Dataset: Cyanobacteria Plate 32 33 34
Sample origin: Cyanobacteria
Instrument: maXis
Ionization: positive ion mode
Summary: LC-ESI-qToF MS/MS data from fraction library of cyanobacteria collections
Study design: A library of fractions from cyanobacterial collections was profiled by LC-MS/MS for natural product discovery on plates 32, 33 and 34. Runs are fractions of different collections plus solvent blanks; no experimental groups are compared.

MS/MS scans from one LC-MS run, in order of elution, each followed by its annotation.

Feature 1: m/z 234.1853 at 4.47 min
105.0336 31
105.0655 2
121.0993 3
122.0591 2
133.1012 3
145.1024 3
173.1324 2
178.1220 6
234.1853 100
C15H24NO+; most likely C15H23NO as [M+H]+. No structure assigned.
Chance of each structure for C15H23NO [M+H]+: N,N-dibutylbenzamide, CCCCN(CCCC)C(=O)c1ccccc1 0.51; none of these 0.49
Peaks: 105.0336: C7H5O+ (C8H19N lost); 122.0591: C7H8NO+ (C8H16 lost); 133.1012: C10H13+ (C5H11NO lost); 173.1324: C13H17+ (C2H7NO lost); 178.1220: C11H16NO+ (C4H8 lost); 234.1853: C15H24NO+ (precursor)

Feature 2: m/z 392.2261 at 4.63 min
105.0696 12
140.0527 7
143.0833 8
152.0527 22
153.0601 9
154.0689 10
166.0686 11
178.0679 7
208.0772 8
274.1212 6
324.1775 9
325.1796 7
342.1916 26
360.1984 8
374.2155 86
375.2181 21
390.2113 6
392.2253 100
Ion formula C22H34NO3S+; adduct and structure open.
Peaks: 105.0696: C8H9+; 140.0527: C7H10NS+; 152.0527: C8H10NS+; 153.0601: C8H11NS+•; 154.0689: C8H12NS+; 166.0686: C9H12NS+; 178.0679: C10H12NS+; 324.1775: C21H26NS+ (CH8O3 lost); 360.1984: C21H30NO2S+ (CH4O lost); 374.2155: C22H32NO2S+ (H2O lost); 392.2253: C22H34NO3S+ (precursor)

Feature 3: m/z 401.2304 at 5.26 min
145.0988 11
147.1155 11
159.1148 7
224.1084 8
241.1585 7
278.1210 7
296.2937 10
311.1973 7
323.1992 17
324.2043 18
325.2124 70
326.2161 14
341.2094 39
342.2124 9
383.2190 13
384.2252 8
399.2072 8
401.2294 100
C22H34NaO5+; most likely C22H34O5 as [M+Na]+. No structure assigned.
Peaks: 241.1585: C17H21O+ (C5H13NaO4 lost); 311.1973: C19H28NaO2+ (C3H6O3 lost); 324.2043: C20H29NaO2+•; 325.2124: C20H30NaO2+ (C2H4O3 lost); 341.2094: C20H30NaO3+ (C2H4O2 lost); 383.2190: C22H32NaO4+ (H2O lost); 384.2252: C22H33NaO4+•; 401.2294: C22H34NaO5+ (precursor)

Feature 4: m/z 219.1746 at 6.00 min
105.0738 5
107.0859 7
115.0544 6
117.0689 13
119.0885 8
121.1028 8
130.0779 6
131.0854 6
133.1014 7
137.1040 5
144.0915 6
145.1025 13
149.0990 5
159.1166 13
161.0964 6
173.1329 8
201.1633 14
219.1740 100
Ion formula C15H23O+; adduct and structure open.
Peaks: 107.0859: C8H11+ (C7H12O lost); 115.0544: C9H7+ (C6H16O lost); 117.0689: C9H9+ (C6H14O lost); 130.0779: C10H10+•; 131.0854: C10H11+ (C5H12O lost); 133.1014: C10H13+ (C5H10O lost); 159.1166: C12H15+ (C3H8O lost); 161.0964: C11H13O+ (C4H10 lost); 173.1329: C13H17+ (C2H6O lost); 201.1633: C15H21+ (H2O lost); 219.1740: C15H23O+ (precursor)

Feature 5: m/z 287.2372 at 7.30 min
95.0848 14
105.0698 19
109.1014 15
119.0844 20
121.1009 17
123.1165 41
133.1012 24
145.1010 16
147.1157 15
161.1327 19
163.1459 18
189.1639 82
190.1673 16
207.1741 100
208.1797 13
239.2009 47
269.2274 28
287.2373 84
Ion formula C20H31O+; adduct and structure open.
Peaks: 95.0848: C7H11+ (C13H20O lost); 105.0698: C8H9+ (C12H22O lost); 109.1014: C8H13+ (C12H18O lost); 119.0844: C9H11+ (C11H20O lost); 121.1009: C9H13+ (C11H18O lost); 123.1165: C9H15+ (C11H16O lost); 133.1012: C10H13+ (C10H18O lost); 145.1010: C11H13+ (C9H18O lost); 147.1157: C11H15+ (C9H16O lost); 161.1327: C12H17+ (C8H14O lost); 189.1639: C14H21+ (C6H10O lost); 207.1741: C14H23O+ (C6H8 lost); 269.2274: C20H29+ (H2O lost); 287.2373: C20H31O+ (precursor)

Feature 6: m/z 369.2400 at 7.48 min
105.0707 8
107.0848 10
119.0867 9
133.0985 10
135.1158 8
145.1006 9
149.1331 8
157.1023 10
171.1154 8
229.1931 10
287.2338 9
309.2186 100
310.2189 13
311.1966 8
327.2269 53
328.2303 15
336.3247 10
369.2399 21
C22H34NaO3+; most likely C22H34O3 as [M+Na]+. No structure assigned. Class: Prenol lipids.
Peaks: 105.0707: C8H9+; 107.0848: C8H11+; 135.1158: C10H15+; 145.1006: C11H13+; 149.1331: C11H17+; 287.2338: C18H32NaO+ (C4H2O2 lost); 309.2186: C20H30NaO+ (C2H4O2 lost); 311.1966: C19H28NaO2+ (C3H6O lost)

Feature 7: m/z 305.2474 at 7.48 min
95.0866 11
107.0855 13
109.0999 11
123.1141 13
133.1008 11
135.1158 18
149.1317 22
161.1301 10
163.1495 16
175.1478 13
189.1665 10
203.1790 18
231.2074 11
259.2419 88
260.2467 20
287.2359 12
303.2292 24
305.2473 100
C20H33O2+; most likely C20H32O2 as [M+H]+. No structure assigned.
Chance of each structure for C20H32O2 [M+H]+: 8(14)-Abietenic acid, CC(C)C1C=C2CCC3C(C)(C(=O)O)CCCC3(C)C2CC1 0.08; Dihydroisopimaric acid, CCC1(C)CCC2C(=CCC3C(C)(C(=O)O)CCCC23C)C1 0.05; none of these 0.87
Peaks: 107.0855: C8H11+ (C12H22O2 lost); 133.1008: C10H13+ (C10H20O2 lost); 135.1158: C10H15+ (C10H18O2 lost); 149.1317: C11H17+ (C9H16O2 lost); 175.1478: C13H19+ (C7H14O2 lost); 203.1790: C15H23+ (C5H10O2 lost); 259.2419: C19H31+ (CH2O2 lost); 287.2359: C20H31O+ (H2O lost); 305.2473: C20H33O2+ (precursor)

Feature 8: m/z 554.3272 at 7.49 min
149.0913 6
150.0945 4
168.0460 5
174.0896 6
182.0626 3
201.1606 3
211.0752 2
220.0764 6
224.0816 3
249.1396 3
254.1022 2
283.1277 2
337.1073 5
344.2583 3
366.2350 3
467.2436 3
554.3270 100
No annotation.

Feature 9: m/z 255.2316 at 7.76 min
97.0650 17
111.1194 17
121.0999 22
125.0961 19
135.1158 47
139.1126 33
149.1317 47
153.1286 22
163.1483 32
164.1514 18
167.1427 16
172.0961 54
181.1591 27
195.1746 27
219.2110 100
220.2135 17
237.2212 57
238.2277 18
Ion formula C16H31O2+; adduct and structure open.
Peaks: 97.0650: C6H9O+ (C10H22O lost); 125.0961: C8H13O+ (C8H18O lost); 135.1158: C10H15+ (C6H16O2 lost); 139.1126: C9H15O+ (C7H16O lost); 167.1427: C11H19O+ (C5H12O lost); 181.1591: C12H21O+ (C4H10O lost); 195.1746: C13H23O+ (C3H8O lost); 219.2110: C16H27+ (2 H2O lost); 237.2212: C16H29O+ (H2O lost)

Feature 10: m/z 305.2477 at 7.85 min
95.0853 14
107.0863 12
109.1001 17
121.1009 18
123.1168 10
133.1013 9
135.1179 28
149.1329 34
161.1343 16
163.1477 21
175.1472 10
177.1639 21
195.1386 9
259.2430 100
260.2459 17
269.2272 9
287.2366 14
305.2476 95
C20H33O2+; most likely C20H32O2 as [M+H]+. No structure assigned.
Chance of each structure for C20H32O2 [M+H]+: 8-Abietenic acid, CC(C)C1CCC2=C(CCC3C(C)(C(=O)O)CCCC23C)C1 0.15; Copalic acid, C=C1CCC2C(C)(C)CCCC2(C)C1CCC(C)=CC(=O)O 0.10; Dihydroisopimaric acid, CCC1(C)CCC2C(=CCC3C(C)(C(=O)O)CCCC23C)C1 0.04; none of these 0.71
Peaks: 95.0853: C7H11+; 107.0863: C8H11+ (C12H22O2 lost); 109.1001: C8H13+ (C12H20O2 lost); 121.1009: C9H13+ (C11H20O2 lost); 123.1168: C9H15+ (C11H18O2 lost); 133.1013: C10H13+ (C10H20O2 lost); 149.1329: C11H17+ (C9H16O2 lost); 163.1477: C12H19+ (C8H14O2 lost); 175.1472: C13H19+ (C7H14O2 lost); 177.1639: C13H21+ (C7H12O2 lost); 195.1386: C12H19O2+ (C8H14 lost); 259.2430: C19H31+ (CH2O2 lost); 269.2272: C20H29+ (2 H2O lost); 287.2366: C20H31O+ (H2O lost); 305.2476: C20H33O2+ (precursor)

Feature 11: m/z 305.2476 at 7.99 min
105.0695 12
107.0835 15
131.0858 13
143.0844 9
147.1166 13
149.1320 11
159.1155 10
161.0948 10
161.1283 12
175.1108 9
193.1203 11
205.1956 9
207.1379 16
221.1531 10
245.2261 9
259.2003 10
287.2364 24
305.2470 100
Ion formula C20H33O2+; adduct and structure open.
Peaks: 105.0695: C8H9+; 131.0858: C10H11+ (C10H22O2 lost); 143.0844: C11H11+ (C9H22O2 lost); 147.1166: C11H15+ (C9H18O2 lost); 149.1320: C11H17+ (C9H16O2 lost); 175.1108: C12H15O+ (C8H18O lost); 205.1956: C15H25+ (C5H8O2 lost); 207.1379: C13H19O2+ (C7H14 lost); 221.1531: C14H21O2+ (C6H12 lost); 245.2261: C18H29+ (C2H4O2 lost); 287.2364: C20H31O+ (H2O lost); 305.2470: C20H33O2+ (precursor)

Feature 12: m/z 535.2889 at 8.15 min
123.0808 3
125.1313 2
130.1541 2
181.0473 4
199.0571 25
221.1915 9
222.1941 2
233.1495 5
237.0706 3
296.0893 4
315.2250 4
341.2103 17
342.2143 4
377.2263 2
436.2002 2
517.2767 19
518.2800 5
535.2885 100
C27H44NaO9+; most likely C27H44O9 as [M+Na]+. No structure assigned.
Peaks: 123.0808: C8H11O+; 181.0473: C7H10NaO4+; 199.0571: C7H12NaO5+; 233.1495: C13H22NaO2+; 296.0893: C14H16O7+•; 341.2103: C20H30NaO3+ (C7H14O6 lost); 517.2767: C27H42NaO8+ (H2O lost); 535.2885: C27H44NaO9+ (precursor)

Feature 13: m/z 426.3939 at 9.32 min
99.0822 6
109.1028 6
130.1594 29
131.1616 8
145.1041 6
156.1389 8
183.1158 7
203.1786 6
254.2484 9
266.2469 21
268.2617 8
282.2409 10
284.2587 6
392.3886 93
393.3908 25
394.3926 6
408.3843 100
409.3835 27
C26H52NO3+; most likely C26H51NO3 as [M+H]+. No structure assigned.
Peaks: 130.1594: C8H20N+; 156.1389: C9H18NO+; 203.1786: C15H23+; 254.2484: C16H32NO+ (C10H20O2 lost); 266.2469: C17H32NO+ (C9H20O2 lost); 268.2617: C17H34NO+ (C9H18O2 lost); 282.2409: C17H32NO2+ (C9H20O lost); 284.2587: C17H34NO2+ (C9H18O lost); 408.3843: C26H50NO2+ (H2O lost)

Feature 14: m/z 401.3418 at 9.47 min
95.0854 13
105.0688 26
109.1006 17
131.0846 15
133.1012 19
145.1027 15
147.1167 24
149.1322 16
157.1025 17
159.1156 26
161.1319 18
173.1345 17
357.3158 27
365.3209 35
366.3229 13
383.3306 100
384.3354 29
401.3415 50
Ion formula C27H45O2+; adduct and structure open.
Chance of each structure: alfacalcidol, C=C1C(=CC=C2CCCC3(C)C2CCC3C(C)CCCC(C)C)CC(O)CC1O as [M+H]+ 0.23; CC(C)CCCC(C)C1CCC2C3C(C=O)=C4CC(O)CCC4(C)C3CCC12C as [M+H]+ 0.11; 7-Oxocholesterol, CC(C)CCCC(C)C1CCC2C3C(=O)C=C4CC(O)CCC4(C)C3CCC12C as [M+H]+ 0.09; 7-Dehydrocholesterol 5,6-oxide, CC(C)CCCC(C)C1CCC2C3=CC4OC45CC(O)CCC5(C)C3CCC21C as [M+H]+ 0.07; cholestan-6-oxo-3,5-diol (LMST01010126), CC(C)CCCC(C)C1CCC2C3CC(=O)C4(O)CC(O)CCC4(C)C3CCC12C as [M+H-H2O]+ 0.05; none of these 0.45
Peaks: 95.0854: C7H11+; 105.0688: C8H9+; 109.1006: C8H13+; 131.0846: C10H11+; 133.1012: C10H13+; 147.1167: C11H15+; 149.1322: C11H17+; 161.1319: C12H17+; 357.3158: C25H41O+ (C2H4O lost); 365.3209: C27H41+ (2 H2O lost); 383.3306: C27H43O+ (H2O lost); 401.3415: C27H45O2+ (precursor)

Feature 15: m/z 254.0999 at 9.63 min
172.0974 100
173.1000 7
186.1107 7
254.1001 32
C10H17NNaO5+; most likely C10H17NO5 as [M+Na]+. No structure assigned. Class: Carboxylic acids and derivatives.
Chance of each structure for C10H17NO5 [M+Na]+: 2-[acetyl(2-acetyloxyethyl)amino]ethyl acetate, CC(=O)OCCN(CCOC(C)=O)C(C)=O 0.42; (2-acetamido-3-acetyloxybutyl) acetate, CC(=O)NC(COC(C)=O)C(C)OC(C)=O 0.04; CC(=O)OCC(COC(C)=O)N(C)C(C)=O (in silico) 0.03; none of these 0.51
Peaks: 172.0974: C8H14NO3+ (C2H3NaO2 lost); 254.1001: C10H17NNaO5+ (precursor)

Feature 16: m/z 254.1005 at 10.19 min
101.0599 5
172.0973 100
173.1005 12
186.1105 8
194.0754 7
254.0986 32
C10H17NNaO5+; most likely C10H17NO5 as [M+Na]+. No structure assigned. Class: Carboxylic acids and derivatives.
Chance of each structure for C10H17NO5 [M+Na]+: 2-[acetyl(2-acetyloxyethyl)amino]ethyl acetate, CC(=O)OCCN(CCOC(C)=O)C(C)=O 0.42; (2-acetamido-3-acetyloxybutyl) acetate, CC(=O)NC(COC(C)=O)C(C)OC(C)=O 0.04; CC(=O)OCC(COC(C)=O)N(C)C(C)=O (in silico) 0.03; none of these 0.51
Peaks: 101.0599: C5H9O2+ (C5H8NNaO3 lost); 172.0973: C8H14NO3+ (C2H3NaO2 lost); 254.0986: C10H17NNaO5+ (precursor)

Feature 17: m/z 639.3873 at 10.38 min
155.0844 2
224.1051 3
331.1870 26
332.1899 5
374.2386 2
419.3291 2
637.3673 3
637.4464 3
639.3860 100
Ion formula C36H56NaO8+; adduct and structure open.
Peaks: 155.0844: C12H11+; 224.1051: C12H16O4+•; 331.1870: C18H28NaO4+; 639.3860: C36H56NaO8+ (precursor)

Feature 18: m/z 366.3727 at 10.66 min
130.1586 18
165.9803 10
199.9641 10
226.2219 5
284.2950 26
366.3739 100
Ion formula C24H48NO+; adduct and structure open.
Chance of each structure for C24H47NO [M+H]+: N-cyclohexyloctadecanamide, CCCCCCCCCCCCCCCCCC(=O)NC1CCCCC1 0.14; none of these 0.86
Peaks: 130.1586: C8H20N+; 284.2950: C18H38NO+ (C6H10 lost); 366.3739: C24H48NO+ (precursor)

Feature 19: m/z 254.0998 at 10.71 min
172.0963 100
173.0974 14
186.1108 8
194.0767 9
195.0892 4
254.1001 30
C10H17NNaO5+; most likely C10H17NO5 as [M+Na]+. No structure assigned.
Chance of each structure for C10H17NO5 [M+Na]+: 2-[acetyl(2-acetyloxyethyl)amino]ethyl acetate, CC(=O)OCCN(CCOC(C)=O)C(C)=O 0.42; (2-acetamido-3-acetyloxybutyl) acetate, CC(=O)NC(COC(C)=O)C(C)OC(C)=O 0.04; CC(=O)OCC(COC(C)=O)N(C)C(C)=O (in silico) 0.03; none of these 0.51
Peaks: 172.0963: C8H14NO3+ (C2H3NaO2 lost); 254.1001: C10H17NNaO5+ (precursor)

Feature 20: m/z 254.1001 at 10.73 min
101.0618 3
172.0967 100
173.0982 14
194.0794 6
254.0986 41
C10H17NNaO5+; most likely C10H17NO5 as [M+Na]+. No structure assigned.
Chance of each structure for C10H17NO5 [M+Na]+: 2-[acetyl(2-acetyloxyethyl)amino]ethyl acetate, CC(=O)OCCN(CCOC(C)=O)C(C)=O 0.42; (2-acetamido-3-acetyloxybutyl) acetate, CC(=O)NC(COC(C)=O)C(C)OC(C)=O 0.04; CC(=O)OCC(COC(C)=O)N(C)C(C)=O (in silico) 0.03; none of these 0.51
Peaks: 172.0967: C8H14NO3+ (C2H3NaO2 lost); 194.0794: C8H13NNaO3+ (C2H4O2 lost); 254.0986: C10H17NNaO5+ (precursor)

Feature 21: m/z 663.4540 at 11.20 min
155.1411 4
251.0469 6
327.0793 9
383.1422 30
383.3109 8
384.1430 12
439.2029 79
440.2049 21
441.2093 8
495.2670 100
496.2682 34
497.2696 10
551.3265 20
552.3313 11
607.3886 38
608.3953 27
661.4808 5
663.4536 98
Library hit: Tris(2,4-di-tert-butylphenyl)phosphate; C42H63O4P; [M+H]+; C(C)(C)(C)c1cc(C(C)(C)C)ccc1OP(=O)(Oc1ccc(C(C)(C)C)cc1C(C)(C)C)Oc1ccc(C(C)(C)C)cc1C(C)(C)C.
Peaks: 383.1422: C22H24O4P+; 439.2029: C26H32O4P+; 495.2670: C30H40O4P+ (C12H24 lost); 551.3265: C34H48O4P+ (C8H16 lost); 607.3886: C38H56O4P+ (C4H8 lost); 608.3953: C38H57O4P+•; 663.4536: C42H64O4P+ (precursor)

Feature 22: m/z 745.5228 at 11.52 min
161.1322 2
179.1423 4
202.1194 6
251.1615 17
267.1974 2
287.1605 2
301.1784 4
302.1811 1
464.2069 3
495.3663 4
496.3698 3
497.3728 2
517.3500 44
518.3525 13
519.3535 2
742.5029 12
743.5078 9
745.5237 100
C42H74NaO9+; most likely C42H74O9 as [M+Na]+. No structure assigned.
Peaks: 161.1322: C12H17+; 179.1423: C12H19O+; 251.1615: C13H24NaO3+; 287.1605: C16H24NaO3+; 745.5237: C42H74NaO9+ (precursor)

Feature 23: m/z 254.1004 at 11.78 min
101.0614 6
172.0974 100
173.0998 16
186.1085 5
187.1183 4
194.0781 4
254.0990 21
C10H17NNaO5+; most likely C10H17NO5 as [M+Na]+. No structure assigned.
Chance of each structure for C10H17NO5 [M+Na]+: 2-[acetyl(2-acetyloxyethyl)amino]ethyl acetate, CC(=O)OCCN(CCOC(C)=O)C(C)=O 0.42; (2-acetamido-3-acetyloxybutyl) acetate, CC(=O)NC(COC(C)=O)C(C)OC(C)=O 0.04; CC(=O)OCC(COC(C)=O)N(C)C(C)=O (in silico) 0.03; none of these 0.51
Peaks: 172.0974: C8H14NO3+ (C2H3NaO2 lost); 194.0781: C8H13NNaO3+ (C2H4O2 lost); 254.0990: C10H17NNaO5+ (precursor)

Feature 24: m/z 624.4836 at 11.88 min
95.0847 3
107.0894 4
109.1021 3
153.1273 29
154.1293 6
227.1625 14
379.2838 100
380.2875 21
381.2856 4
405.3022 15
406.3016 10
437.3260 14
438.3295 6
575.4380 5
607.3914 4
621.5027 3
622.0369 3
C36H66NO7+; most likely C36H62O7 as [M+NH4]+. No structure assigned.
Peaks: 153.1273: C10H17O+; 227.1625: C13H23O3+; 379.2838: C23H39O4+; 405.3022: C25H41O4+; 437.3260: C26H45O5+ (C10H21NO2 lost)

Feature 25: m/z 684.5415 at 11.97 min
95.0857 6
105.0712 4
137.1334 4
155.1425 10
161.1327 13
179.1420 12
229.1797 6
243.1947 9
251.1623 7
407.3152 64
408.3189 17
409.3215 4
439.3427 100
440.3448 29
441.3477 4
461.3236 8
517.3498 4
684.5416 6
C39H74NO8+; most likely C39H70O8 as [M+NH4]+. No structure assigned.
Peaks: 95.0857: C7H11+; 137.1334: C10H17+; 155.1425: C10H19O+; 161.1327: C12H17+; 179.1420: C12H19O+; 229.1797: C13H25O3+; 243.1947: C14H27O3+; 251.1623: C15H23O3+; 407.3152: C25H43O4+; 439.3427: C26H47O5+; 684.5416: C39H74NO8+ (precursor)

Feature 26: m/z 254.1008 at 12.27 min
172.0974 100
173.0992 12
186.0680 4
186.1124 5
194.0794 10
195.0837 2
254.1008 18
C10H17NNaO5+; most likely C10H17NO5 as [M+Na]+. No structure assigned.
Chance of each structure for C10H17NO5 [M+Na]+: 2-[acetyl(2-acetyloxyethyl)amino]ethyl acetate, CC(=O)OCCN(CCOC(C)=O)C(C)=O 0.42; (2-acetamido-3-acetyloxybutyl) acetate, CC(=O)NC(COC(C)=O)C(C)OC(C)=O 0.04; CC(=O)OCC(COC(C)=O)N(C)C(C)=O (in silico) 0.03; none of these 0.51
Peaks: 172.0974: C8H14NO3+ (C2H3NaO2 lost); 186.1124: C9H16NO3+ (CHNaO2 lost); 194.0794: C8H13NNaO3+ (C2H4O2 lost); 254.1008: C10H17NNaO5+ (precursor)

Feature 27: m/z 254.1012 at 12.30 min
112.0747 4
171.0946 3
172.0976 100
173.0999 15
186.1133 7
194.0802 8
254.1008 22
C10H17NNaO5+; most likely C10H17NO5 as [M+Na]+. No structure assigned.
Chance of each structure for C10H17NO5 [M+Na]+: 2-[acetyl(2-acetyloxyethyl)amino]ethyl acetate, CC(=O)OCCN(CCOC(C)=O)C(C)=O 0.42; (2-acetamido-3-acetyloxybutyl) acetate, CC(=O)NC(COC(C)=O)C(C)OC(C)=O 0.04; CC(=O)OCC(COC(C)=O)N(C)C(C)=O (in silico) 0.03; none of these 0.51
Peaks: 112.0747: C6H10NO+ (C4H7NaO4 lost); 172.0976: C8H14NO3+ (C2H3NaO2 lost); 186.1133: C9H16NO3+ (CHNaO2 lost); 194.0802: C10H12NO3+ (H5NaO2 lost); 254.1008: C10H17NNaO5+ (precursor)
